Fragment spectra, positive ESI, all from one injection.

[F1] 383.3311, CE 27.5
81.0706, 690 [C6H9+] / 93.0705, 497 [C7H9+] / 95.0861, 1000 [C7H11+] / 105.0704, 679 [C8H9+] / 107.0860, 623 [C8H11+] / 119.0859, 920 [C9H11+] / 121.1015, 664 [C9H13+] / 161.1326, 496 [C12H17+] / 191.1797, 725 [C14H23+] / 383.3311, 900 [C27H43O+ precursor]
-> The ion is C27H43O+.

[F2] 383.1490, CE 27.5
137.0598, 1000 [C8H9O2+] / 161.0599, 362 [C10H9O2+] / 199.0755, 253 [C13H11O2+] / 202.0780, 150 [C16H10+•] / 203.0856, 188 [C16H11+] / 231.0809, 282 [C17H11O+] / 248.0830, 162 [C17H12O2+•] / 259.0757, 216 / 291.1016, 728 [C19H15O3+] / 323.1278, 220 [C20H19O4+]
-> The ion is C22H23O6+.

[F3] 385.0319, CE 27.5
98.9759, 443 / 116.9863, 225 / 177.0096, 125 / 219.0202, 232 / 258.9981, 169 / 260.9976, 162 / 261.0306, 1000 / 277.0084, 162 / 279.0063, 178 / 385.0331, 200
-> Unassigned.

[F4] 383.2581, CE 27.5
67.0551, 73 [C5H7+] / 81.0706, 68 [C6H9+] / 91.0548, 1000 [C7H7+] / 93.0705, 59 [C7H9+] / 95.0861, 55 [C7H11+] / 105.0703, 51 [C8H9+] / 117.0702, 58 [C9H9+] / 131.0857, 53 [C10H11+] / 143.0855, 49 [C11H11+] / 383.2578, 67 [C25H35O3+ precursor]
-> The ion is C25H35O3+.

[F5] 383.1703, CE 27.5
93.0705, 612 [C7H9+] / 105.0704, 364 [C8H9+] / 107.0860, 1000 [C8H11+] / 121.1015, 404 [C9H13+] / 145.1014, 342 [C11H13+] / 163.1119, 782 [C11H15O+] / 191.1069, 821 [C12H15O2+] / 209.1175, 233 [C12H17O3+] / 227.1280, 229 [C12H19O4+] / 365.1597, 312 [C19H25O7+]
-> Ion C19H27O8+, likely [M+H]+ of C19H26O8; structure open.

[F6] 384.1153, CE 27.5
85.0292, 29 [C4H5O2+] / 136.0620, 196 [C5H6N5+ protonated adenine] / 148.0619, 63 [C6H6N5+] / 162.0776, 388 [C7H8N5+] / 188.0569, 141 [C8H6N5O+] / 192.0517, 195 / 206.0676, 75 [C8H8N5O2+] / 234.0624, 114 / 252.0729, 1000 [C9H10N5O4+] / 384.1152, 270 [C14H18N5O8+ precursor]
-> [M+H]+, C14H17N5O8, O1C(CO)C(O)C(O)C1n1cnc2c(NC(CC(=O)O)C(=O)O)ncnc21, S-N6-succinyladenosine [level 2] Regioisomers cannot be ruled out by MS2. Compound class: Nucleosides, nucleotides, and analogues > Purine nucleosides.

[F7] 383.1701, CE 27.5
93.0705, 685 [C7H9+] / 105.0704, 347 [C8H9+] / 107.0860, 1000 [C8H11+] / 121.1015, 435 [C9H13+] / 145.1013, 344 [C11H13+] / 163.1119, 773 [C11H15O+] / 181.1226, 232 [C11H17O2+] / 191.1068, 760 [C12H15O2+] / 209.1174, 240 [C12H17O3+] / 365.1595, 342 [C19H25O7+]
-> Ion C19H27O8+, likely [M+H]+ of C19H26O8; structure open.

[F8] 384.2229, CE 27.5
71.0499, 163 [C4H7O+] / 81.0706, 411 [C6H9+] / 85.0293, 131 [C4H5O2+] / 109.1019, 121 [C8H13+] / 123.1173, 161 [C9H15+] / 151.1122, 244 [C10H15O+] / 157.1230, 124 [C9H17O2+] / 169.1226, 238 [C10H17O2+] / 187.1330, 1000 [C10H19O3+] / 205.1437, 168 [C10H21O4+]
-> Ion C16H34NO9+, likely [M+NH4]+ of C16H30O9; structure open.

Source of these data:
Organism listed for the study: Osmanthus fragrans
Mass spectrometer: Q Exactive
Data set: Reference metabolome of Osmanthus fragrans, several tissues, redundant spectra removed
